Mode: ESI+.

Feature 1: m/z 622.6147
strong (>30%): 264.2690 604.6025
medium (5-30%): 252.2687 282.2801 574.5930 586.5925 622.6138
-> ceramide; Cer 18:1;O2/22:0; C40H79NO3; [M+H]+. Retention 8.4 min.
Peaks:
252.2687 = C17H34N+
264.2690 = C18H34N+
282.2801 = C18H36NO+
574.5930 = C39H76NO+
586.5925 = C40H76NO+
604.6025 = C40H78NO2+
622.6138 = precursor

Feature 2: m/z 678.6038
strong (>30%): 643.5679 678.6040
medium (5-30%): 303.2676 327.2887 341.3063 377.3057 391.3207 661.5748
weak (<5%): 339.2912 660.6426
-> Level 3: DG 39:3 | C42H76O5 | [M+NH4]+. Sum composition; the individual chains are not resolved. Retention 8.5 min.
Peaks:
303.2676 = C21H35O+
327.2887 = C20H39O3+
339.2912 = C21H39O3+
341.3063 = C21H41O3+
377.3057 = C24H41O3+
391.3207 = C25H43O3+
643.5679 = C42H75O4+
661.5748 = C42H77O5+
678.6040 = precursor

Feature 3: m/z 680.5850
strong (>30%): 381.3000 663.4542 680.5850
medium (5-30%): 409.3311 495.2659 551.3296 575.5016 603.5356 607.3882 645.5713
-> C41H78NO6+; most likely C41H74O6 as [M+NH4]+. No structure assigned. Class: Glycerolipids. (p = 0.92). Retention 8.5 min.
Peaks:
381.3000 = C23H41O4+
409.3311 = C25H45O4+
575.5016 = C37H67O4+
603.5356 = C39H71O4+
645.5713 = C41H75NO4+•
680.5850 = precursor

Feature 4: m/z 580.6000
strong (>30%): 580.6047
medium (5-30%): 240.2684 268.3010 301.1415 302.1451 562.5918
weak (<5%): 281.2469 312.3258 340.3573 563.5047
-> C38H78NO2+; most likely C38H77NO2 as [M+H]+. No structure assigned. (p = 0.93). Retention 8.5 min.
Ranked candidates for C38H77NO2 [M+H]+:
0.29 N-[(2S,3R)-3-hydroxyoctadecan-2-yl]icosanamide, CCCCCCCCCCCCCCCCCCCC(=O)NC(C)C(O)CCCCCCCCCCCCCCC
0.10 N-(1-hydroxyoctadecan-2-yl)icosanamide, CCCCCCCCCCCCCCCCCCCC(=O)NC(CO)CCCCCCCCCCCCCCCC
0.61 other
Peaks:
240.2684 = C16H34N+
268.3010 = C18H38N+
281.2469 = C18H33O2+
312.3258 = C20H42NO+
340.3573 = C22H46NO+
562.5918 = C38H76NO+
580.6047 = precursor

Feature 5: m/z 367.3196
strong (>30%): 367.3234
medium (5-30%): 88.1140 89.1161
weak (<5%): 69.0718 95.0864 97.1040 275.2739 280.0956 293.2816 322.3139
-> No confident match or formula. Retention 8.6 min.

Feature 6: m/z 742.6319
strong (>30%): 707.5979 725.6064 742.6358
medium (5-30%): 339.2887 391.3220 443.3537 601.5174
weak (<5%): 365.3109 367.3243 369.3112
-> Level 3: DG 44:6 | C47H80O5 | [M+NH4]+. Only the total of carbons and double bonds is known. Retention 8.6 min.
Peaks:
339.2887 = C21H39O3+
391.3220 = C25H43O3+
443.3537 = C29H47O3+
601.5174 = C39H69O4+
707.5979 = C47H79O4+
725.6064 = C47H81O5+
742.6358 = precursor

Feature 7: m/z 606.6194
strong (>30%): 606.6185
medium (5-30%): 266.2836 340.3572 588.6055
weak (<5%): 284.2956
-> Composition C40H80NO2+; not identified further. Class: Sphingolipids. (p = 1.00). Retention 8.6 min.
Ranked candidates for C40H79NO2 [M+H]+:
0.43 N-[(E,2S,3R)-3-hydroxyoctadec-4-en-2-yl]docosanamide, CCCCCCCCCCCCCC=CC(O)C(C)NC(=O)CCCCCCCCCCCCCCCCCCCCC
0.03 CCCCCCCCCCCCCC=CC(O)CCNC(=O)CCCCCCCCCCCCCCCCCCCCC (in silico)
0.03 CCCCCCCCCCCCCC=CCC(CO)NC(=O)CCCCCCCCCCCCCCCCCCCCC (in silico)
0.51 other
Peaks:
266.2836 = C18H36N+
284.2956 = C18H38NO+
340.3572 = C22H46NO+
588.6055 = C40H78NO+
606.6185 = precursor

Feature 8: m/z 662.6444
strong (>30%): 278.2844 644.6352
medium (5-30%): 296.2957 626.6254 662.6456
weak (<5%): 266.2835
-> Composition C43H84NO3+; not identified further. Class: Sphingolipids. (p = 1.00). Retention 8.6 min.
Peaks:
266.2835 = C18H36N+
278.2844 = C19H36N+
296.2957 = C19H38NO+
626.6254 = C43H80NO+
644.6352 = C43H82NO2+
662.6456 = precursor

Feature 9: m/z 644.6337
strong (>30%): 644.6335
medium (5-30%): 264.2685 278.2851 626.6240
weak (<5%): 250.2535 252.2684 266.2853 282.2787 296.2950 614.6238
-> Composition C43H82NO2+; not identified further. Class: Sphingolipids. (p = 1.00). Retention 8.7 min.
Peaks:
250.2535 = C17H32N+
252.2684 = C17H34N+
264.2685 = C18H34N+
266.2853 = C18H36N+
278.2851 = C19H36N+
282.2787 = C18H36NO+
296.2950 = C19H38NO+
614.6238 = C42H80NO+
626.6240 = C43H80NO+
644.6335 = precursor

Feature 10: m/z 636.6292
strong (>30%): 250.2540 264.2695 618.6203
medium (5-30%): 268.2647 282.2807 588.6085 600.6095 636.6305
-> Cer 41:1;O2, C41H81NO3, [M+H]+; ceramide by its class-specific fragments. Retention 8.7 min.
Peaks:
250.2540 = C17H32N+
264.2695 = C18H34N+
268.2647 = C17H34NO+
282.2807 = C18H36NO+
588.6085 = C40H78NO+
600.6095 = C41H78NO+
618.6203 = C41H80NO2+
636.6305 = precursor

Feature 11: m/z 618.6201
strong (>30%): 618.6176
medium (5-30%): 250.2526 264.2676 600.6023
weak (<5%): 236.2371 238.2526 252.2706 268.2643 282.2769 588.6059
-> Composition C41H80NO2+; not identified further. Class: Sphingolipids. (p = 0.99). Retention 8.7 min.
Peaks:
236.2371 = C16H30N+
238.2526 = C16H32N+
250.2526 = C17H32N+
252.2706 = C17H34N+
264.2676 = C18H34N+
268.2643 = C17H34NO+
588.6059 = C40H78NO+
618.6176 = precursor

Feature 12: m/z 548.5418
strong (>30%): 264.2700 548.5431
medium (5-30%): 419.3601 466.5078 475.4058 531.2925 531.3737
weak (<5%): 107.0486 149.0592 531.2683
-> Cer 18:1;O2/18:0, C36H71NO3, [M+H-H2O]+; ceramide by its class-specific fragments. Double-bond positions are not determined. Retention 8.8 min.
Peaks:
107.0486 = C7H7O+
264.2700 = C18H34N+
548.5431 = precursor

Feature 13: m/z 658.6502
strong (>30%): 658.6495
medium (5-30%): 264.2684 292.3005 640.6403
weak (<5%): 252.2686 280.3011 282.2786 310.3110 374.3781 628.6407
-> Composition C44H84NO2+; not identified further. Class: Sphingolipids. (p = 1.00). Retention 8.9 min.
Peaks:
252.2686 = C17H34N+
264.2684 = C18H34N+
280.3011 = C19H38N+
282.2786 = C18H36NO+
292.3005 = C20H38N+
310.3110 = C20H40NO+
374.3781 = C26H48N+
628.6407 = C43H82NO+
640.6403 = C44H82NO+
658.6495 = precursor

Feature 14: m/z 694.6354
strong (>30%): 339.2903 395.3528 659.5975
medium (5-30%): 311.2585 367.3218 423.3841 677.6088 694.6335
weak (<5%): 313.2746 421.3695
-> Fragments are those of a diacylglycerol. Mass fits DG 18:1_22:1, C43H80O5, as [M+NH4]+. Retention 8.9 min.
Peaks:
311.2585 = C19H35O3+
313.2746 = C19H37O3+
339.2903 = C21H39O3+
367.3218 = C23H43O3+
395.3528 = C25H47O3+
421.3695 = C27H49O3+
423.3841 = C27H51O3+
659.5975 = C43H79O4+
677.6088 = C43H81O5+
694.6335 = precursor

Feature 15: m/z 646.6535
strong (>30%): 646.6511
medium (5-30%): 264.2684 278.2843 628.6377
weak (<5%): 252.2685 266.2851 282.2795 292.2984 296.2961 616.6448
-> Composition C43H84NO2+; not identified further. Class: Sphingolipids. (p = 0.99). Retention 9.1 min.
Peaks:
252.2685 = C17H34N+
264.2684 = C18H34N+
266.2851 = C18H36N+
278.2843 = C19H36N+
282.2795 = C18H36NO+
292.2984 = C20H38N+
296.2961 = C19H38NO+
628.6377 = C43H82NO+
646.6511 = precursor

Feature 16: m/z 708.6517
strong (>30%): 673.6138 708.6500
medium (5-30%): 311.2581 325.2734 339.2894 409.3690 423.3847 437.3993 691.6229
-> [M+NH4]+ of DG 41:2, C44H82O5 (rule-based lipid annotation). Retention 9.1 min.
Peaks:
311.2581 = C19H35O3+
325.2734 = C20H37O3+
339.2894 = C21H39O3+
409.3690 = C26H49O3+
423.3847 = C27H51O3+
437.3993 = C28H53O3+
673.6138 = C44H81O4+
691.6229 = C44H83O5+
708.6500 = precursor

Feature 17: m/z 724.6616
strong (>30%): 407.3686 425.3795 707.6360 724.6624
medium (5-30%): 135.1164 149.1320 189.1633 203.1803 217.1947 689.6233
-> C48H86NO3+; most likely C48H82O3 as [M+NH4]+. No structure assigned. (p = 0.82). Retention 9.2 min.
Peaks:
135.1164 = C10H15+
149.1320 = C11H17+
189.1633 = C14H21+
203.1803 = C15H23+
217.1947 = C16H25+
407.3686 = C30H47+
425.3795 = C30H49O+
689.6233 = C48H81O2+
707.6360 = C48H83O3+
724.6624 = precursor

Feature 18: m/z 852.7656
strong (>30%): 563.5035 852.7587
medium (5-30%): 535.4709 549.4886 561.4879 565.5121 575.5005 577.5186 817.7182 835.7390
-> Unknown. Retention 9.3 min.

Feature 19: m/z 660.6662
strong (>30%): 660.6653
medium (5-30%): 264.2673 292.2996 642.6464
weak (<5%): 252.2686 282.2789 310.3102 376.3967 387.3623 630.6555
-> Composition C44H86NO2+; not identified further. Class: Sphingolipids. (p = 1.00). Retention 9.3 min.
Peaks:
252.2686 = C17H34N+
264.2673 = C18H34N+
282.2789 = C18H36NO+
292.2996 = C20H38N+
310.3102 = C20H40NO+
376.3967 = C26H50N+
630.6555 = C43H84NO+
660.6653 = precursor

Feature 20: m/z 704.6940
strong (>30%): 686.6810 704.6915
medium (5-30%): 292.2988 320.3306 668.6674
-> C46H90NO3+; most likely C46H89NO3 as [M+H]+. No structure assigned. Class: Sphingolipids. (p = 0.99). Retention 9.3 min.
Peaks:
292.2988 = C20H38N+
320.3306 = C22H42N+
668.6674 = C46H86NO+
686.6810 = C46H88NO2+
704.6915 = precursor

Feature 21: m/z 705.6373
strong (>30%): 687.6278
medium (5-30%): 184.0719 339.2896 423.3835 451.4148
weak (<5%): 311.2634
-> Best ion formula, uncertain: C45H85O5+. Retention 9.4 min.
Peaks:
339.2896 = C21H39O3+
423.3835 = C27H51O3+
451.4148 = C29H55O3+
687.6278 = C45H83O4+

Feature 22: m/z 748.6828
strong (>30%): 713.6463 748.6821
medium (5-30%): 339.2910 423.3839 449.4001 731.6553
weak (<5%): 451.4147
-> C47H90NO5+; most likely C47H86O5 as [M+NH4]+. No structure assigned. Class: Glycerolipids. (p = 0.99). Retention 9.4 min.
Peaks:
339.2910 = C21H39O3+
423.3839 = C27H51O3+
449.4001 = C29H53O3+
451.4147 = C29H55O3+
713.6463 = C47H85O4+
731.6553 = C47H87O5+
748.6821 = precursor

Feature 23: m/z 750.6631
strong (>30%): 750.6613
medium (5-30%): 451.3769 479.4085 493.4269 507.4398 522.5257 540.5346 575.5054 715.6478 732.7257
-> Composition C46H88NO6+; not identified further. Class: Glycerolipids. (p = 0.99). Retention 9.4 min.
Peaks:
451.3769 = C28H51O4+
479.4085 = C30H55O4+
493.4269 = C31H57O4+
507.4398 = C32H59O4+
522.5257 = C34H68NO2+
540.5346 = C34H70NO3+
575.5054 = C37H67O4+
715.6478 = C46H85NO4+•
750.6613 = precursor

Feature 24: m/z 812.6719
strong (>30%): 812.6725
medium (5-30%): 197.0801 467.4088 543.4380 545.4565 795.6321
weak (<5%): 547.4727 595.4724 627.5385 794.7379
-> triacylglycerol; TG 48:6; C51H86O6; [M+NH4]+. Retention 9.4 min.
Peaks:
197.0801 = C10H13O4+
467.4088 = C29H55O4+
543.4380 = C35H59O4+
545.4565 = C35H61O4+
547.4727 = C35H63O4+
595.4724 = C39H63O4+
627.5385 = C41H71O4+
812.6725 = precursor

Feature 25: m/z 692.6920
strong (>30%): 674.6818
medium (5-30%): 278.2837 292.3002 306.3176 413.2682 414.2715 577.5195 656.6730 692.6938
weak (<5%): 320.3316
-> Lipid Cer 45:1;O2 (C45H89NO3, [M+H]+); chains and positions are not fixed. (p = 0.97). Retention 9.5 min.
Peaks:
278.2837 = C19H36N+
292.3002 = C20H38N+
306.3176 = C21H40N+
320.3316 = C22H42N+
656.6730 = C45H86NO+
674.6818 = C45H88NO2+
692.6938 = precursor

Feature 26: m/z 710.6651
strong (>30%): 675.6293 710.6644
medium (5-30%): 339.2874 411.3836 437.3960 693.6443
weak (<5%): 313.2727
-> [M+NH4]+ of DG 18:1_23:0, C44H84O5 (rule-based lipid annotation). Retention 9.5 min.
Peaks:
313.2727 = C19H37O3+
411.3836 = C26H51O3+
675.6293 = C44H83O4+
693.6443 = C44H85O5+
710.6644 = precursor

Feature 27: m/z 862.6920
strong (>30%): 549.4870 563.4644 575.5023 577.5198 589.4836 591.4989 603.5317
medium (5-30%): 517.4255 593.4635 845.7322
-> Best ion formula, uncertain: C55H92NO6+. Retention 9.5 min.
Peaks:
517.4255 = C33H57O4+
549.4870 = C35H65O4+
563.4644 = C35H63O5+
575.5023 = C37H67O4+
577.5198 = C37H69O4+
589.4836 = C37H65O5+
591.4989 = C37H67O5+
593.4635 = C35H63NO6+•
603.5317 = C39H71O4+

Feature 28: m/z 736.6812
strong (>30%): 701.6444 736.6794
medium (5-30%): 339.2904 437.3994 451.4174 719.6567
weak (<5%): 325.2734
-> C46H90NO5+; most likely C46H86O5 as [M+NH4]+. No structure assigned. Class: Glycerolipids. (p = 0.98). Retention 9.5 min.
Peaks:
325.2734 = C20H37O3+
339.2904 = C21H39O3+
437.3994 = C28H53O3+
451.4174 = C29H55O3+
701.6444 = C46H85O4+
719.6567 = C46H87O5+
736.6794 = precursor

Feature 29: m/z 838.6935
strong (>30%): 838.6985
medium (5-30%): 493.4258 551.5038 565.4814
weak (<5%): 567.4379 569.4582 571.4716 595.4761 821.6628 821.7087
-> Level 3: TG 50:7 | C53H88O6 | [M+NH4]+. Only the total of carbons and double bonds is known. Retention 9.5 min.
Peaks:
493.4258 = C31H57O4+
551.5038 = C35H67O4+
565.4814 = C35H65O5+
567.4379 = C37H59O4+
569.4582 = C37H61O4+
571.4716 = C37H63O4+
595.4761 = C39H63O4+
821.6628 = C53H89O6+
838.6985 = precursor

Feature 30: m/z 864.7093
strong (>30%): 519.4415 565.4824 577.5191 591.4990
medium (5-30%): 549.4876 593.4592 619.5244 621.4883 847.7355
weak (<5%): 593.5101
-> [M+NH4]+ of TG 52:8, C55H90O6 (rule-based lipid annotation). Only the total of carbons and double bonds is known. Retention 9.6 min.
Peaks:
519.4415 = C33H59O4+
549.4876 = C35H65O4+
565.4824 = C35H65O5+
577.5191 = C37H69O4+
591.4990 = C37H67O5+
593.4592 = C39H61O4+
621.4883 = C41H65O4+

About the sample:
Organism or sample type: Homo sapiens
Run details: material: HuH-7_Lok liver cell line cells; medium: delipidated serum DMEM; strain: HuH-7_Lok; genotype: PNPLA3 knockdown (shRNA); dose: 200 µM oleate for 24 h; treatment: BSA-oleate
Title: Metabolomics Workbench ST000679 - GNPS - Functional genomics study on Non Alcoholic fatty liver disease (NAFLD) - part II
Tags: Metabolomics Workbench, ST000679, MS analysis
